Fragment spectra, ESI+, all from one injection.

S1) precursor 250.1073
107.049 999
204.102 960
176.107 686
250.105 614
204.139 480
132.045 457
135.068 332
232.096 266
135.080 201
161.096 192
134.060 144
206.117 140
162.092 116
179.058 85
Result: Unassigned. Elutes at 355 s.

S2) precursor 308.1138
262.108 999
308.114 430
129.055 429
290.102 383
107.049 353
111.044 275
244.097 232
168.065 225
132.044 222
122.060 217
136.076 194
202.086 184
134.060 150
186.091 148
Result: Composition C15H18NO6+; not identified further. Estimated probability 0.99. Elutes at 355 s.
Peak formulas, by exact mass: 107.049 = C7H7O+ | 111.044 = C6H7O2+ | 122.060 = C7H8NO+ | 129.055 = C6H9O3+ | 132.044 = C8H6NO+ | 134.060 = C8H8NO+ | 136.076 = C8H10NO+ | 168.065 = C8H10NO3+ | 186.091 = C12H12NO+ | 202.086 = C12H12NO2+ | 244.097 = C14H14NO3+ (loss of CH2O2 + H2O) | 262.108 = C14H16NO4+ (loss of CH2O2) | 290.102 = C15H16NO5+ (loss of H2O) | 308.114 = C15H18NO6+ (precursor)

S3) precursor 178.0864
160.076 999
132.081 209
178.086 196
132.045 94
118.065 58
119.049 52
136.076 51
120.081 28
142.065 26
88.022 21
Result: Ion C10H12NO2+, likely [M+H]+ of C10H11NO2; structure open. Estimated probability 0.90. Elutes at 360 s.
Peak formulas, by exact mass: 118.065 = C8H8N+ (loss of C2H4O2) | 119.049 = C8H7O+ (loss of C2H5NO) | 132.045 = C8H6NO+ (loss of C2H6O) | 132.081 = C9H10N+ (loss of CH2O2) | 136.076 = C8H10NO+ (loss of C2H2O) | 160.076 = C10H10NO+ (loss of H2O) | 178.086 = C10H12NO2+ (precursor)
Structure candidates for C10H11NO2 [M+H]+, most likely first: 3-(2-hydroxyethyl)-1,3-dihydroindol-2-one, O=C1Nc2ccccc2C1CCO: 0.09 | 3-hydroxy-1,3,4,5-tetrahydro-1-benzazepin-2-one, O=C1Nc2ccccc2CCC1O: 0.08 | 3a-Hydroxyfuroindoline, OC12CCOC1Nc1ccccc12: 0.04 | CC1c2ccccc2NC(=O)C1O (in silico): 0.03 | not listed: 0.76

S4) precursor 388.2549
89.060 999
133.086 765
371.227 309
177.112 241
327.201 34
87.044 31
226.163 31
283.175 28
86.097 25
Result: C16H34O9, seen as [M+NH4]+; assigned to Octaethylene glycol, OCCOCCOCCOCCOCCOCCOCCOCCO. Estimated probability 0.91. Elutes at 364 s.
Peak formulas, by exact mass: 89.060 = C4H9O2+ | 133.086 = C6H13O3+ | 177.112 = C8H17O4+ | 371.227 = C16H35O9+ (loss of NH3)
Structure candidates for C16H34O9 [M+NH4]+, most likely first: Octaethylene glycol, OCCOCCOCCOCCOCCOCCOCCOCCO: 0.91 | not listed: 0.09

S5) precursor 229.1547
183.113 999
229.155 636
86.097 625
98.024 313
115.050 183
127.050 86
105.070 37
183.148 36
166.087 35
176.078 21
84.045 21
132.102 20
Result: Tentative composition C11H21N2O3+. Estimated probability 0.87. Elutes at 372 s.
Peak formulas, by exact mass: 86.097 = C5H12N+ | 98.024 = C4H4NO2+ | 115.050 = C4H7N2O2+ | 127.050 = C5H7N2O2+ | 183.113 = C9H15N2O2+ (loss of C2H6O) | 229.155 = C11H21N2O3+ (precursor)

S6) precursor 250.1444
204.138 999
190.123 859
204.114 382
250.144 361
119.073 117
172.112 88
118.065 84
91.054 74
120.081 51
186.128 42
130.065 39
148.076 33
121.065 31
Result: Composition C14H20NO3+; not identified further. Estimated probability 1.00. Elutes at 379 s.
Peak formulas, by exact mass: 91.054 = C7H7+ | 118.065 = C8H8N+ | 119.073 = C8H9N+• | 120.081 = C8H10N+ | 172.112 = C12H14N+ (loss of C2H6O3) | 186.128 = C13H16N+ (loss of CH2O2 + H2O) | 190.123 = C12H16NO+ (loss of C2H4O2) | 204.114 = C13H16O2+• | 204.138 = C13H18NO+ (loss of CH2O2) | 250.144 = C14H20NO3+ (precursor)

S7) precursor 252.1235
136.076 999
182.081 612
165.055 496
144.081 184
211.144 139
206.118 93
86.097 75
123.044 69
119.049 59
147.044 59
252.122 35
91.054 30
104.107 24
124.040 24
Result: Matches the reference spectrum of Tyr-C4:0. Formula C13H17NO4, ion [M+H]+, structure CCCC(=O)NC(Cc1ccc(O)cc1)C(=O)O. Elutes at 384 s.
Peak formulas, by exact mass: 91.054 = C7H7+ benzyl/tropylium | 119.049 = C8H7O+ | 123.044 = C7H7O2+ | 136.076 = C8H10NO+ tyrosine immonium | 147.044 = C9H7O2+ | 165.055 = C9H9O3+ (loss of C4H9NO) | 182.081 = C9H12NO3+ (loss of C4H6O) | 206.118 = C12H16NO2+ (loss of CH2O2) | 252.122 = C13H18NO4+ (precursor)

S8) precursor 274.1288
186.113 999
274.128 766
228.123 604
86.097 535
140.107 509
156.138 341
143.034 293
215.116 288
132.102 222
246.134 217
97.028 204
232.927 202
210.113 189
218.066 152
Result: Composition C12H20NO6+; not identified further. Estimated probability 0.99. Elutes at 389 s.
Peak formulas, by exact mass: 86.097 = C5H12N+ | 97.028 = C5H5O2+ | 132.102 = C6H14NO2+ | 140.107 = C8H14NO+ | 143.034 = C6H7O4+ | 156.138 = C9H18NO+ | 186.113 = C9H16NO3+ (loss of C3H4O3) | 210.113 = C11H16NO3+ (loss of CH2O2 + H2O) | 218.066 = C8H12NO6+ (loss of C4H8) | 228.123 = C11H18NO4+ (loss of CH2O2) | 246.134 = C11H20NO5+ (loss of CO) | 274.128 = C12H20NO6+ (precursor)

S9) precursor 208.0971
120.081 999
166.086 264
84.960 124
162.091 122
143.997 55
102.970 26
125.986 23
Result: [M+H]+ of N-acetylphenylalanine (C11H13NO3); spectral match. C(C)(=O)NC(Cc1ccccc1)C(=O)O. Elutes at 392 s.
Peak formulas, by exact mass: 120.081 = C8H10N+ phenylalanine immonium | 162.091 = C10H12NO+ (loss of CH2O2) | 166.086 = C9H12NO2+ (loss of C2H2O)

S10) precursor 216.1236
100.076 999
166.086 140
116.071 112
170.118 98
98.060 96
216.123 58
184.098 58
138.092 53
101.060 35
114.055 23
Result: Composition C10H18NO4+; not identified further. Estimated probability 0.99. Elutes at 398 s.
Peak formulas, by exact mass: 98.060 = C5H8NO+ | 100.076 = C5H10NO+ | 116.071 = C5H10NO2+ | 138.092 = C8H12NO+ (loss of C2H6O3) | 166.086 = C9H12NO2+ (loss of CH6O2) | 170.118 = C9H16NO2+ (loss of CH2O2) | 184.098 = C9H14NO3+ (loss of CH4O) | 216.123 = C10H18NO4+ (precursor)

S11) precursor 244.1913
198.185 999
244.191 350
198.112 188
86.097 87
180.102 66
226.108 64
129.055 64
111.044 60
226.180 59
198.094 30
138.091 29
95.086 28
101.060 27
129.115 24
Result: Composition C13H26NO3+; not identified further. Estimated probability 0.99. Elutes at 401 s.
Peak formulas, by exact mass: 86.097 = C5H12N+ | 111.044 = C6H7O2+ | 129.055 = C6H9O3+ | 198.185 = C12H24NO+ (loss of CH2O2) | 226.180 = C13H24NO2+ (loss of H2O) | 244.191 = C13H26NO3+ (precursor)

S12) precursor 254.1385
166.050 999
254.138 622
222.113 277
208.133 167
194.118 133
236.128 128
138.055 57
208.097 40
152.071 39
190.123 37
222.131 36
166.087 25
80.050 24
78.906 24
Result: Tentative composition C13H20NO4+. Estimated probability 0.68. Elutes at 405 s.
Peak formulas, by exact mass: 138.055 = C7H8NO2+ | 166.050 = C8H8NO3+ (loss of C5H12O) | 194.118 = C11H16NO2+ (loss of C2H4O2) | 208.133 = C12H18NO2+ (loss of CH2O2) | 222.113 = C12H16NO3+ (loss of CH4O) | 236.128 = C13H18NO3+ (loss of H2O) | 254.138 = C13H20NO4+ (precursor)

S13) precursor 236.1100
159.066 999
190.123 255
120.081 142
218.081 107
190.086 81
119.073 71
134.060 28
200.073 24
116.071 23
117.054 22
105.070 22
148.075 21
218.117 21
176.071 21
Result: No annotation. Elutes at 408 s.

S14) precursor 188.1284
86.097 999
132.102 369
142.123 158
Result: Ion C9H18NO3+, likely [M+H]+ of C9H17NO3; structure open. Estimated probability 0.92. Elutes at 410 s.
Peak formulas, by exact mass: 86.097 = C5H12N+ | 132.102 = C6H14NO2+ (loss of C3H4O) | 142.123 = C8H16NO+ (loss of CH2O2)

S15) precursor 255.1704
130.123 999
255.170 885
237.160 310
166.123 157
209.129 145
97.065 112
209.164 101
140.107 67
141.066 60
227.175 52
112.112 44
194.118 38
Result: Composition C13H23N2O3+; not identified further. Estimated probability 0.98. Elutes at 422 s.
Peak formulas, by exact mass: 97.065 = C6H9O+ | 112.112 = C7H14N+ | 130.123 = C7H16NO+ | 140.107 = C8H14NO+ | 141.066 = C6H9N2O2+ | 166.123 = C10H16NO+ (loss of C3H7NO2) | 209.129 = C11H17N2O2+ (loss of C2H6O) | 209.164 = C12H21N2O+ (loss of CH2O2) | 227.175 = C12H23N2O2+ (loss of CO) | 237.160 = C13H21N2O2+ (loss of H2O) | 255.170 = C13H23N2O3+ (precursor)

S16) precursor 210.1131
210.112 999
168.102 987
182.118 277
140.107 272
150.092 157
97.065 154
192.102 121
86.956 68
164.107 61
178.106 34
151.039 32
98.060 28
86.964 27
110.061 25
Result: Composition C11H16NO3+; not identified further. Estimated probability 0.99. Elutes at 436 s.
Peak formulas, by exact mass: 97.065 = C6H9O+ | 140.107 = C8H14NO+ (loss of C3H2O2) | 150.092 = C9H12NO+ (loss of C2H4O2) | 164.107 = C10H14NO+ (loss of CH2O2) | 168.102 = C9H14NO2+ (loss of C2H2O) | 182.118 = C10H16NO2+ (loss of CO) | 192.102 = C11H14NO2+ (loss of H2O) | 210.112 = C11H16NO3+ (precursor)

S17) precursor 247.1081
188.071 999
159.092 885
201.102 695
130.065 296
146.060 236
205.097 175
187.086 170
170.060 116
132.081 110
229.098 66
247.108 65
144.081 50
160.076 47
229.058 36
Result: [M+H]+ of N-Acetyltryptophan (C13H14N2O3); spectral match. CC(=O)NC(Cc1c[nH]c2ccccc12)C(=O)O. Elutes at 438 s.
Peak formulas, by exact mass: 130.065 = C9H8N+ indolylmethyl (quinolinium) | 132.081 = C9H10N+ | 144.081 = C10H10N+ | 146.060 = C9H8NO+ | 159.092 = C10H11N2+ tryptophan immonium | 160.076 = C10H10NO+ (loss of C3H5NO2) | 170.060 = C11H8NO+ (loss of C2H7NO2) | 187.086 = C11H11N2O+ (loss of C2H4O2) | 188.071 = C11H10NO2+ (loss of C2H5NO) | 201.102 = C12H13N2O+ (loss of CH2O2) | 205.097 = C11H13N2O2+ (loss of C2H2O) | 229.098 = C13H13N2O2+ (loss of H2O) | 247.108 = C13H15N2O3+ (precursor)

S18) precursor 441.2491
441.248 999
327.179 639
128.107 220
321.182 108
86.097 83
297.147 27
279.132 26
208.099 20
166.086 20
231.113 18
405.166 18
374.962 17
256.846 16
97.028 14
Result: Unassigned. Elutes at 439 s.

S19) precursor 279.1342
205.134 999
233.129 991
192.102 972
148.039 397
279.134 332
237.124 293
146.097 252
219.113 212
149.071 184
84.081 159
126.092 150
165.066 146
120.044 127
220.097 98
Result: Composition C14H19N2O4+; not identified further. Estimated probability 0.97. Elutes at 439 s.
Peak formulas, by exact mass: 84.081 = C5H10N+ | 120.044 = C7H6NO+ | 126.092 = C7H12NO+ | 146.097 = C10H12N+ | 148.039 = C8H6NO2+ | 149.071 = C8H9N2O+ | 165.066 = C8H9N2O2+ | 192.102 = C11H14NO2+ (loss of C3H5NO2) | 205.134 = C12H17N2O+ (loss of C2H2O3) | 219.113 = C12H15N2O2+ (loss of C2H4O2) | 220.097 = C12H14NO3+ (loss of C2H5NO) | 233.129 = C13H17N2O2+ (loss of CH2O2) | 237.124 = C12H17N2O3+ (loss of C2H2O) | 279.134 = C14H19N2O4+ (precursor)
Structure candidates, most likely first: CC(=O)NC(CCCCn1c(C=O)ccc1CO)C(=O)O as [M+H-H2O]+ (in silico): 0.08 | CC(=O)NCCCCC1C(=O)OCc2ccc(C=O)n21 as [M+H]+ (in silico): 0.04 | CC(=O)NC(C=O)CCCCn1c(C=O)ccc1C=O as [M+H]+ (in silico): 0.03 | not listed: 0.85

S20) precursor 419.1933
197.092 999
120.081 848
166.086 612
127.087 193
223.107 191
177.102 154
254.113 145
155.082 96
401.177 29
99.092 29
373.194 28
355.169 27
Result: Ion C20H27N4O6+, likely [M+H]+ of C20H26N4O6; structure open. Estimated probability 0.96. Elutes at 446 s.
Peak formulas, by exact mass: 120.081 = C8H10N+ | 127.087 = C6H11N2O+ | 155.082 = C7H11N2O2+ | 166.086 = C9H12NO2+ | 177.102 = C10H13N2O+ | 197.092 = C9H13N2O3+ | 223.107 = C11H15N2O3+ | 254.113 = C11H16N3O4+

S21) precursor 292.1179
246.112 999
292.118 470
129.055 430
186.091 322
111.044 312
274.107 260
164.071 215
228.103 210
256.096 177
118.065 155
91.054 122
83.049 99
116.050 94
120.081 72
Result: Composition C15H18NO5+; not identified further. Estimated probability 1.00. Elutes at 454 s.
Peak formulas, by exact mass: 83.049 = C5H7O+ | 91.054 = C7H7+ | 111.044 = C6H7O2+ | 116.050 = C8H6N+ | 118.065 = C8H8N+ | 120.081 = C8H10N+ | 129.055 = C6H9O3+ | 164.071 = C9H10NO2+ | 186.091 = C12H12NO+ | 228.103 = C14H14NO2+ (loss of CH2O2 + H2O) | 246.112 = C14H16NO3+ (loss of CH2O2) | 256.096 = C15H14NO3+ (loss of 2 H2O) | 274.107 = C15H16NO4+ (loss of H2O) | 292.118 = C15H18NO5+ (precursor)

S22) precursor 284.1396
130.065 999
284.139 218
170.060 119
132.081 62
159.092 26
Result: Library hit: cyclo(L-Trp-L-Pro); C16H17N3O2; [M+H]+; O=C1NC(Cc2c[nH]c3ccccc23)C(=O)N2CCCC12. Elutes at 456 s.
Peak formulas, by exact mass: 130.065 = C9H8N+ indolylmethyl (quinolinium) | 132.081 = C9H10N+ | 159.092 = C10H11N2+ tryptophan immonium | 170.060 = C11H8NO+ | 284.139 = C16H18N3O2+ (precursor)

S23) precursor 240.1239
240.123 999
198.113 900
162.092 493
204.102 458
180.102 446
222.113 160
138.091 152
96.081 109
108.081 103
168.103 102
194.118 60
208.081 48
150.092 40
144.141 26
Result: Ion C12H18NO4+, likely [M+H]+ of C12H17NO4; structure open. Estimated probability 0.94. Elutes at 461 s.
Peak formulas, by exact mass: 96.081 = C6H10N+ | 108.081 = C7H10N+ | 138.091 = C8H12NO+ | 150.092 = C9H12NO+ (loss of C3H6O3) | 162.092 = C10H12NO+ (loss of C2H6O3) | 168.103 = C9H14NO2+ (loss of C3H4O2) | 180.102 = C10H14NO2+ (loss of C2H4O2) | 194.118 = C11H16NO2+ (loss of CH2O2) | 198.113 = C10H16NO3+ (loss of C2H2O) | 204.102 = C12H14NO2+ (loss of 2 H2O) | 222.113 = C12H16NO3+ (loss of H2O) | 240.123 = C12H18NO4+ (precursor)

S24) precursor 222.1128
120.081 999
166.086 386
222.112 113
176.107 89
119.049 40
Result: Composition C12H16NO3+; not identified further. Estimated probability 1.00. Elutes at 463 s.
Peak formulas, by exact mass: 120.081 = C8H10N+ | 166.086 = C9H12NO2+ (loss of C3H4O) | 176.107 = C11H14NO+ (loss of CH2O2) | 222.112 = C12H16NO3+ (precursor)

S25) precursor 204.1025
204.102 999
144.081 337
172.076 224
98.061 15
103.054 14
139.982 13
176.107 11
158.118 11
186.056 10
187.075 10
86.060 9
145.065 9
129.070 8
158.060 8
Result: Composition C12H14NO2+; not identified further. Estimated probability 1.00. Elutes at 476 s.
Peak formulas, by exact mass: 98.061 = C5H8NO+ | 103.054 = C8H7+ | 144.081 = C10H10N+ (loss of C2H4O2) | 172.076 = C11H10NO+ (loss of CH4O) | 204.102 = C12H14NO2+ (precursor)

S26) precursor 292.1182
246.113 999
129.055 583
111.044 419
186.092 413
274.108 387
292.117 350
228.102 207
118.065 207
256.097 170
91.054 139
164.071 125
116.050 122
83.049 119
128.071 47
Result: Composition C15H18NO5+; not identified further. Estimated probability 1.00. Elutes at 488 s.
Peak formulas, by exact mass: 83.049 = C5H7O+ | 91.054 = C7H7+ | 111.044 = C6H7O2+ | 116.050 = C8H6N+ | 118.065 = C8H8N+ | 128.071 = C6H10NO2+ | 129.055 = C6H9O3+ | 164.071 = C9H10NO2+ | 186.092 = C12H12NO+ | 228.102 = C14H14NO2+ (loss of CH2O2 + H2O) | 246.113 = C14H16NO3+ (loss of CH2O2) | 256.097 = C15H14NO3+ (loss of 2 H2O) | 274.108 = C15H16NO4+ (loss of H2O) | 292.117 = C15H18NO5+ (precursor)

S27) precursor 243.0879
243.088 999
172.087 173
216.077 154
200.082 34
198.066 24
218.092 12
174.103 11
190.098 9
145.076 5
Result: C12H10N4O2, seen as [M+H]+. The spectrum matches lumichrome, c12nc3cc(C)c(C)cc3nc1[nH]c(=O)[nH]c2=O (MSI level 2). Elutes at 488 s.
Peak formulas, by exact mass: 172.087 = C10H10N3+ (loss of C2HNO2) | 198.066 = C11H8N3O+ (loss of CH3NO) | 200.082 = C11H10N3O+ (loss of HNCO) | 216.077 = C11H10N3O2+ (loss of HCN) | 243.088 = C12H11N4O2+ (precursor)

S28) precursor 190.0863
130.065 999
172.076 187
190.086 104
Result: Ion C11H12NO2+, likely [M+H]+ of C11H11NO2; structure open. Estimated probability 0.99. Elutes at 562 s.
Peak formulas, by exact mass: 130.065 = C9H8N+ (loss of C2H4O2) | 172.076 = C11H10NO+ (loss of H2O) | 190.086 = C11H12NO2+ (precursor)
Structure candidates for C11H11NO2 [M+H]+, most likely first: Indole-3-propionic acid, O=C(O)CCc1c[nH]c2ccccc12: 0.30 | 2-(1,2-dihydroquinolin-2-yl)acetic acid, O=C(O)CC1C=Cc2ccccc2N1: 0.03 | not listed: 0.67

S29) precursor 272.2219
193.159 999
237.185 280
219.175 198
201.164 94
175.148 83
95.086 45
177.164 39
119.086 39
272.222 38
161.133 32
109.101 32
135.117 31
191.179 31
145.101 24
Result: Ion C15H30NO3+, likely [M+NH4]+ of C15H26O3; structure open. Estimated probability 0.98. Elutes at 584 s.
Peak formulas, by exact mass: 95.086 = C7H11+ | 175.148 = C13H19+ (loss of C2H11NO3) | 193.159 = C13H21O+ (loss of C2H9NO2) | 201.164 = C15H21+ (loss of H9NO3) | 219.175 = C15H23O+ (loss of 2 H2O + NH3) | 237.185 = C15H25O2+ (loss of H2O + NH3) | 272.222 = C15H30NO3+ (precursor)

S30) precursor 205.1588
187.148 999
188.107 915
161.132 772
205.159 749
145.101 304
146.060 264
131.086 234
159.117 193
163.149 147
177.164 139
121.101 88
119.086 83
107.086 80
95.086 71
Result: Composition C14H21O+; not identified further. Estimated probability 1.00. Elutes at 586 s.
Peak formulas, by exact mass: 95.086 = C7H11+ | 107.086 = C8H11+ (loss of C6H10O) | 119.086 = C9H11+ (loss of C5H10O) | 121.101 = C9H13+ (loss of C5H8O) | 131.086 = C10H11+ (loss of C4H10O) | 145.101 = C11H13+ (loss of C3H8O) | 159.117 = C12H15+ (loss of C2H6O) | 161.132 = C12H17+ (loss of C2H4O) | 163.149 = C12H19+ (loss of C2H2O) | 177.164 = C13H21+ (loss of CO) | 187.148 = C14H19+ (loss of H2O) | 205.159 = C14H21O+ (precursor)

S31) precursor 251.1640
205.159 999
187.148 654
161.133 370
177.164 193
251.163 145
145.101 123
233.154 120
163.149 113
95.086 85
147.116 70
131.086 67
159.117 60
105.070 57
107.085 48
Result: Composition C15H23O3+; not identified further. Estimated probability 1.00. Elutes at 586 s.
Peak formulas, by exact mass: 95.086 = C7H11+ | 105.070 = C8H9+ | 107.085 = C8H11+ | 131.086 = C10H11+ | 145.101 = C11H13+ | 147.116 = C11H15+ | 159.117 = C12H15+ (loss of C3H8O3) | 161.133 = C12H17+ (loss of C3H6O3) | 163.149 = C12H19+ (loss of C3H4O3) | 177.164 = C13H21+ (loss of C2H2O3) | 187.148 = C14H19+ (loss of CH2O2 + H2O) | 205.159 = C14H21O+ (loss of CH2O2) | 233.154 = C15H21O2+ (loss of H2O) | 251.163 = C15H23O3+ (precursor)

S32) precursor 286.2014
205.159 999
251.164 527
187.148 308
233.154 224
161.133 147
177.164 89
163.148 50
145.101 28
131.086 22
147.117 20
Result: Composition C15H28NO4+; not identified further. Estimated probability 1.00. Elutes at 587 s.
Peak formulas, by exact mass: 161.133 = C12H17+ | 163.148 = C12H19+ | 177.164 = C13H21+ | 187.148 = C14H19+ (loss of CH9NO4) | 205.159 = C14H21O+ (loss of CH7NO3) | 233.154 = C15H21O2+ (loss of 2 H2O + NH3) | 251.164 = C15H23O3+ (loss of H2O + NH3)

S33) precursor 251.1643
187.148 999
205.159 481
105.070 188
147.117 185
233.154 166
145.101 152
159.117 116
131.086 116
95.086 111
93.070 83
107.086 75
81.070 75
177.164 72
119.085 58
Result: Ion C15H23O3+, likely [M+H]+ of C15H22O3; structure open. Estimated probability 0.90. Elutes at 626 s.
Peak formulas, by exact mass: 81.070 = C6H9+ | 93.070 = C7H9+ | 95.086 = C7H11+ | 105.070 = C8H9+ | 107.086 = C8H11+ | 119.085 = C9H11+ | 131.086 = C10H11+ | 145.101 = C11H13+ | 147.117 = C11H15+ | 159.117 = C12H15+ (loss of C3H8O3) | 177.164 = C13H21+ (loss of C2H2O3) | 187.148 = C14H19+ (loss of CH2O2 + H2O) | 205.159 = C14H21O+ (loss of CH2O2) | 233.154 = C15H21O2+ (loss of H2O)

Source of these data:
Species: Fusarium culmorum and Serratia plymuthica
Mass spectrometer: Q-Exactive
Preparation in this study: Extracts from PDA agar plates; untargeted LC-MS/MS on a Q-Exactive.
This injection: treatment: co-culture interaction zone; medium: PDA agar
Title: Fusarium - Serratia Interaction
